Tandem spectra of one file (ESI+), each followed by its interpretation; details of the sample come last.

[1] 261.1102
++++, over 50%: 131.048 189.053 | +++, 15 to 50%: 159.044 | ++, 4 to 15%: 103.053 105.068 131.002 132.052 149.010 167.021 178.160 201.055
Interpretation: Composition C15H17O4+; not identified further. Class: Coumarins and derivatives. RT 5.8 min.
Peaks:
  201.055 C12H9O3+ loss of C3H8O
  189.053 C11H9O3+ loss of C4H8O
  159.044 C10H7O2+
  131.048 C9H7O+
  105.068 C8H9+
  103.053 C8H7+

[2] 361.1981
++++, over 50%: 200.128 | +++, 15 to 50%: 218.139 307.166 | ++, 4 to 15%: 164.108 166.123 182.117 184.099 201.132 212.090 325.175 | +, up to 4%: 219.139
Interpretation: Composition C16H29N2O7+; not identified further. RT 1.2 min.
Peaks:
  325.175 C16H25N2O5+ loss of 2 H2O
  307.166 C16H23N2O4+ loss of 3 H2O
  218.139 C10H20NO4+
  212.090 C10H14NO4+
  200.128 C10H18NO3+
  182.117 C10H16NO2+
  166.123 C10H16NO+
  164.108 C10H14NO+

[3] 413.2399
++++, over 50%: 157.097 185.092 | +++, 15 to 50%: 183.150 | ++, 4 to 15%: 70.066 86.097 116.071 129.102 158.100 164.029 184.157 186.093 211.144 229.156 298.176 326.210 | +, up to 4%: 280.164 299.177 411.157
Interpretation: Likely formula C19H32N4O6 ([M+H]+, ion C19H33N4O6+). Class: Polypeptides. RT 3.2 min.
Peaks:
  298.176 C14H24N3O4+
  211.144 C11H19N2O2+
  185.092 C8H13N2O3+
  183.150 C10H19N2O+
  164.029 C3H6N3O5+
  157.097 C7H13N2O2+
  129.102 C6H13N2O+
  116.071 C5H10NO2+
  86.097 C5H12N+
  70.066 C4H8N+
Candidates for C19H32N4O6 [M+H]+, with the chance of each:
  CC(C)CC(NC(=O)C1CCCN1C(=O)C(N)CO)C(=O)N1CCCC1C(=O)O (in silico), p=0.08
  CCC(C)C(NC(=O)C1CCCN1C(=O)C(N)CO)C(=O)N1CCCC1C(=O)O (in silico), p=0.08
  not listed, p=0.84

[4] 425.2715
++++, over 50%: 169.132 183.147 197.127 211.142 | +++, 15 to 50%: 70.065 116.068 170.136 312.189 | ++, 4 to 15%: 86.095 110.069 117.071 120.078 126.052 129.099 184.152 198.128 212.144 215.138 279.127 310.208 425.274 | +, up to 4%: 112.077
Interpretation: Likely formula C21H36N4O5 ([M+H]+, ion C21H37N4O5+). RT 3.6 min.
Peaks:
  425.274 C21H37N4O5+ (precursor)
  312.189 C15H26N3O4+
  215.138 C10H19N2O3+
  211.142 C11H19N2O2+
  197.127 C10H17N2O2+
  183.147 C10H19N2O+
  169.132 C9H17N2O+
  86.095 C5H12N+
  70.065 C4H8N+
Candidates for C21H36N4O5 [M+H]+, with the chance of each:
  CC(C)CC(N)C(=O)N1CCCC1C(=O)NC(C(=O)N1CCCC1C(=O)O)C(C)C (in silico), p=0.14
  CCC(C)C(N)C(=O)N1CCCC1C(=O)NC(C(=O)N1CCCC1C(=O)O)C(C)C (in silico), p=0.04
  not listed, p=0.82

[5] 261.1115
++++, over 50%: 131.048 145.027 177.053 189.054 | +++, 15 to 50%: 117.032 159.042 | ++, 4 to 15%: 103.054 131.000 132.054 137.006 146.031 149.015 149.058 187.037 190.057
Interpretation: Composition C15H17O4+; not identified further. Class: Cinnamic acids and derivatives. RT 4.8 min.
Peaks:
  189.054 C11H9O3+ loss of C4H8O
  187.037 C11H7O3+ loss of C4H10O
  177.053 C10H9O3+ loss of C5H8O
  159.042 C10H7O2+
  149.058 C9H9O2+
  145.027 C9H5O2+
  131.048 C9H7O+
  117.032 C8H5O+
  103.054 C8H7+

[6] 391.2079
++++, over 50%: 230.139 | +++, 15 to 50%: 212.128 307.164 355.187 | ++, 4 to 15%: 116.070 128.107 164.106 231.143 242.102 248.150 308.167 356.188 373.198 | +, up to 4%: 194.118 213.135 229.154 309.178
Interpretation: Likely formula C17H30N2O8 ([M+H]+, ion C17H31N2O8+). RT 1.0 min.
Peaks:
  373.198 C17H29N2O7+ loss of H2O
  355.187 C17H27N2O6+ loss of 2 H2O
  307.164 C16H23N2O4+ loss of CH8O4
  248.150 C11H22NO5+
  242.102 C11H16NO5+
  230.139 C11H20NO4+
  212.128 C11H18NO3+
  164.106 C10H14NO+
  128.107 C7H14NO+
  116.070 C5H10NO2+
Candidates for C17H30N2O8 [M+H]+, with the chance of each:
  CC(C)CC(NCC(=O)C(O)C(O)C(O)CO)C(=O)N1CCCC1C(=O)O (in silico), p=0.17
  CCC(C)C(NCC(=O)C(O)C(O)C(O)CO)C(=O)N1CCCC1C(=O)O (in silico), p=0.03
  not listed, p=0.80

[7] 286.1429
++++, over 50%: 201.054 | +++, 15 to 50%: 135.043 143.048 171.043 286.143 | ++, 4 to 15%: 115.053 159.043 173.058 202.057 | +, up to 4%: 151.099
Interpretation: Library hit: Piperine; C17H19NO3; [M+H]+; O=C(C=CC=Cc1ccc2c(c1)OCO2)N1CCCCC1. Belongs to Alkaloids and derivatives. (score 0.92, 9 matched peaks). RT 6.0 min.
Peaks:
  286.143 C17H20NO3+ (precursor)
  201.054 C12H9O3+ (piece *C(=O)C=CC=Cc1ccc2c(c1)OCO2)
  173.058 C11H9O2+ (piece *C=CC=Cc1ccc2c(c1)OCO2)
  171.043 C11H7O2+
  159.043 C10H7O2+
  143.048 C10H7O+
  135.043 C8H7O2+
  115.053 C9H7+

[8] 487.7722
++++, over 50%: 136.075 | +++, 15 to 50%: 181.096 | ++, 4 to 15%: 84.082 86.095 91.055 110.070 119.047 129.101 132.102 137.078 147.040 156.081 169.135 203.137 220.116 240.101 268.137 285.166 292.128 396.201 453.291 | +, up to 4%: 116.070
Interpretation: No annotation. RT 3.4 min.

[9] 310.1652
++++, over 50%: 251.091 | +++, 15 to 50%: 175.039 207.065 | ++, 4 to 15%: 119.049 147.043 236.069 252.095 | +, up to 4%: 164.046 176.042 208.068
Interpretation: Level 2: Sinapine | C16H24NO5 | [M]+ | COc1cc(C=CC(=O)OCC[N+](C)(C)C)cc(OC)c1O. Class: Phenylpropanoids and polyketides > Cinnamic acids and derivatives. RT 3.1 min.
Peaks:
  251.091 C13H15O5+ (piece *CCOC(=O)C=Cc1cc(OC)c(O)c(OC)c1)
  207.065 C11H11O4+ (piece *C(=O)C=Cc1cc(OC)c(O)c(OC)c1)
  147.043 C9H7O2+ coumaroyl acylium
  119.049 C8H7O+

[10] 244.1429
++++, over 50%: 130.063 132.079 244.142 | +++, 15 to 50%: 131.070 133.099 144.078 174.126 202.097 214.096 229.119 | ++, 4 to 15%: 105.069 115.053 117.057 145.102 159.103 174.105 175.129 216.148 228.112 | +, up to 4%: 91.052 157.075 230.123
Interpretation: Likely formula C14H17N3O ([M+H]+, ion C14H18N3O+). RT 4.7 min.
Peaks:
  244.142 C14H18N3O+ (precursor)
  228.112 C13H14N3O+ loss of CH4
  216.148 C13H18N3+ loss of CO
  214.096 C12H12N3O+ loss of C2H6
  202.097 C11H12N3O+ loss of C3H6
  174.126 C12H16N+ loss of C2H2N2O
  157.075 C10H9N2+ loss of C4H9NO
  145.102 C11H13+ loss of C3H5N3O
  132.079 C9H10N+
  130.063 C9H8N+
  115.053 C9H7+
  105.069 C8H9+
Candidates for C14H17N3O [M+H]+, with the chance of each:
  CC(C)c1ccc(C=C2C(=O)N=C(N)N2C)cc1, p=0.15
  not listed, p=0.85

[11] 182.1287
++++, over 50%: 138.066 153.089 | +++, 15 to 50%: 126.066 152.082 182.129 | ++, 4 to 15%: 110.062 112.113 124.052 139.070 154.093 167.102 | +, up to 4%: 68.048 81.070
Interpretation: Likely formula C9H15N3O ([M+H]+, ion C9H16N3O+). RT 3.2 min.
Peaks:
  182.129 C9H16N3O+ (precursor)
  152.082 C7H10N3O+ loss of C2H6
  138.066 C6H8N3O+ loss of C3H8
  126.066 C5H8N3O+ loss of C4H8
  112.113 C7H14N+ loss of C2H2N2O

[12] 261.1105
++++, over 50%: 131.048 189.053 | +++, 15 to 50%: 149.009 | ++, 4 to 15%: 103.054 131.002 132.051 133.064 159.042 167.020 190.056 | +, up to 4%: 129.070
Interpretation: Ion formula probably C15H17O4+. RT 5.2 min.
Peaks:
  189.053 C11H9O3+ loss of C4H8O
  159.042 C10H7O2+
  133.064 C9H9O+
  131.048 C9H7O+
  103.054 C8H7+

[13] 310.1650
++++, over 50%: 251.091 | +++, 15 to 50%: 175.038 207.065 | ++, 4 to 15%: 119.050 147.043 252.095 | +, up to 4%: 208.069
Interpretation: Level 2: Sinapine | C16H24NO5 | [M]+ | COc1cc(C=CC(=O)OCC[N+](C)(C)C)cc(OC)c1O. RT 3.0 min.
Peaks:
  251.091 C13H15O5+ (piece *CCOC(=O)C=Cc1cc(OC)c(O)c(OC)c1)
  207.065 C11H11O4+ (piece *C(=O)C=Cc1cc(OC)c(O)c(OC)c1)
  147.043 C9H7O2+ coumaroyl acylium
  119.050 C8H7O+

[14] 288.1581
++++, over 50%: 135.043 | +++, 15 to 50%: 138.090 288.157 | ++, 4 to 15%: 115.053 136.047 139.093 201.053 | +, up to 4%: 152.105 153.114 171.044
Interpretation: [M+H]+, C17H21NO3, O=C(C=CCCc1ccc2c(c1)OCO2)N1CCCCC1, Piperanine [level 2]. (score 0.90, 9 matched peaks). RT 5.9 min.
Peaks:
  288.157 C17H22NO3+ (precursor)
  152.105 C9H14NO+ (piece *CC=CC(=O)N1CCCCC1)
  138.090 C8H12NO+ (piece *C=CC(=O)N1CCCCC1)
  135.043 C8H7O2+ methylenedioxybenzyl or methoxybenzoyl

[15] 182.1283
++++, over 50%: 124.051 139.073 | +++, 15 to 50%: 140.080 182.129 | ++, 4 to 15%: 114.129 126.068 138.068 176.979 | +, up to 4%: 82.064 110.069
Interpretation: Likely formula C9H15N3O ([M+H]+, ion C9H16N3O+). RT 3.1 min.
Peaks:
  182.129 C9H16N3O+ (precursor)
  124.051 C5H6N3O+ loss of C4H10
  114.129 C7H16N+ loss of C2N2O

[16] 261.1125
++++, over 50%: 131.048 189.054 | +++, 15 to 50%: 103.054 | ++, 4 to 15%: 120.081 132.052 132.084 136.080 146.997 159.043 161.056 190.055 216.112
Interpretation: Composition C15H17O4+; not identified further. RT 1.6 min.
Peaks:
  189.054 C11H9O3+ loss of C4H8O
  159.043 C10H7O2+
  131.048 C9H7O+
  103.054 C8H7+

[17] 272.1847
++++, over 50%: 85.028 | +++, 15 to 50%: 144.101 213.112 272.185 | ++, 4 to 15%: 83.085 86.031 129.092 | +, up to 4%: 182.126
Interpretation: acylcarnitine; CAR 7:1; C14H25NO4; [M+H]+. RT 3.4 min.
Peaks:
  272.185 C14H26NO4+ (precursor)
  213.112 C11H17O4+ loss of C3H9N
  144.101 C7H14NO2+
  129.092 C7H13O2+
  85.028 C4H5O2+
  83.085 C6H11+

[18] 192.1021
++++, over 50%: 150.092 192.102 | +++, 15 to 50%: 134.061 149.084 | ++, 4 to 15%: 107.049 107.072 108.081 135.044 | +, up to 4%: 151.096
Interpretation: Composition C11H14NO2+; not identified further. Class: Pyridines and derivatives. RT 2.7 min.
Peaks:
  192.102 C11H14NO2+ (precursor)
  150.092 C9H12NO+ loss of C2H2O
  135.044 C8H7O2+ loss of C3H7N
  134.061 C8H8NO+ loss of C3H6O
  108.081 C7H10N+ loss of C4H4O2
  107.049 C7H7O+ loss of C4H7NO

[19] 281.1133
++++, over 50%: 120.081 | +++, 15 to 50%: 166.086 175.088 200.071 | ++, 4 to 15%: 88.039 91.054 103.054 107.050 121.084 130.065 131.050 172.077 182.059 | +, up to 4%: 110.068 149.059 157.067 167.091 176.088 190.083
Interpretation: [M+H]+ of Asp-Phe (C13H16N2O5); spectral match. NC(CC(=O)O)C(O)=NC(Cc1ccccc1)C(=O)O. (Carboxylic acids and derivatives). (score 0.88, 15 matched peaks). RT 1.0 min.
Peaks:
  200.071 C12H10NO2+ loss of CH7NO3
  182.059 C12H8NO+ loss of CH9NO4
  175.088 C10H11N2O+
  166.086 C9H12NO2+
  149.059 C9H9O2+ (piece *C(Cc1ccccc1)C(=O)O)
  131.050 C9H7O+
  130.065 C9H8N+
  120.081 C8H10N+ phenylalanine immonium
  107.050 C7H7O+
  103.054 C8H7+
  91.054 C7H7+ benzyl/tropylium
  88.039 C3H6NO2+

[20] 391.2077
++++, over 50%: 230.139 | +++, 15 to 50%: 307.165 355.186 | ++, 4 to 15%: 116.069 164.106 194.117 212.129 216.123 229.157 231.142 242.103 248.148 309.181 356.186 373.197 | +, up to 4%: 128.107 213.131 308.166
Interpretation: Likely formula C17H30N2O8 ([M+H]+, ion C17H31N2O8+). Class: Carboxylic acids and derivatives. RT 1.5 min.
Peaks:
  373.197 C17H29N2O7+ loss of H2O
  355.186 C17H27N2O6+ loss of 2 H2O
  309.181 C16H25N2O4+ loss of CH6O4
  307.165 C16H23N2O4+ loss of CH8O4
  248.148 C11H22NO5+
  242.103 C11H16NO5+
  230.139 C11H20NO4+
  229.157 C16H21O+
  216.123 C10H18NO4+
  212.129 C11H18NO3+
  194.117 C11H16NO2+
  164.106 C10H14NO+
  116.069 C5H10NO2+
Candidates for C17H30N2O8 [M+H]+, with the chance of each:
  CC(C)CC(NCC(=O)C(O)C(O)C(O)CO)C(=O)N1CCCC1C(=O)O (in silico), p=0.17
  CCC(C)C(NCC(=O)C(O)C(O)C(O)CO)C(=O)N1CCCC1C(=O)O (in silico), p=0.03
  not listed, p=0.80

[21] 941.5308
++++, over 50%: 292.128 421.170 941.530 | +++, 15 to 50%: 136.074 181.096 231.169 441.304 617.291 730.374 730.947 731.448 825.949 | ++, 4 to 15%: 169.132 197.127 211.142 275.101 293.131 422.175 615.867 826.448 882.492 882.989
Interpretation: No annotation. RT 4.9 min.

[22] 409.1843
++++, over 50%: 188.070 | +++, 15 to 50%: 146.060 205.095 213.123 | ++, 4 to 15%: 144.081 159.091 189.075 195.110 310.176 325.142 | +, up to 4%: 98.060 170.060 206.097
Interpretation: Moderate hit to Tryptophan, NC(Cc1c[nH]c2ccccc12)C(=O)O; C11H12N2O2 as [2M+H]+. The formula is firmer than the structure. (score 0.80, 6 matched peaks). RT 0.9 min.
Peaks:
  205.095 C11H13N2O2+
  188.070 C11H10NO2+
  170.060 C11H8NO+
  159.091 C10H11N2+
  146.060 C9H8NO+
  144.081 C10H10N+

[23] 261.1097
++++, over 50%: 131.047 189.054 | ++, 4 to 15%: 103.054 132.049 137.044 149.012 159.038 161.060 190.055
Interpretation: No annotation. RT 4.2 min.

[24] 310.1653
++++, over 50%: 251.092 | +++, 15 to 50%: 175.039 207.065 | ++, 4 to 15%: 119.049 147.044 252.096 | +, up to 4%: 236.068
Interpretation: [M]+ of Sinapine (C16H24NO5); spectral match. C(C[N+](C)(C)C)OC(=O)C=Cc1cc(OC)c(O)c(OC)c1. RT 3.0 min.
Peaks:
  251.092 C13H15O5+ (piece *CCOC(=O)C=Cc1cc(OC)c(O)c(OC)c1)
  207.065 C11H11O4+ (piece *C(=O)C=Cc1cc(OC)c(O)c(OC)c1)
  147.044 C9H7O2+ coumaroyl acylium
  119.049 C8H7O+

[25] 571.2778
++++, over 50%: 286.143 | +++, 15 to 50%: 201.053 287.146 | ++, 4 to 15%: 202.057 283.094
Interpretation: Composition C34H39N2O6+; not identified further. Class: Benzodioxoles. RT 6.1 min.
Peaks:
  286.143 C17H20NO3+
  201.053 C12H9O3+

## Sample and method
Source given for the study: food metagenome
Mass spectrometer: maXis
Material: food
Method: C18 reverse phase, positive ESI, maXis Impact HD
Extract: ethanol-water
Dataset: GFOP - Food - Plate1-26;28
Tags: Food, Global FoodOmics, GFOP, Beverage
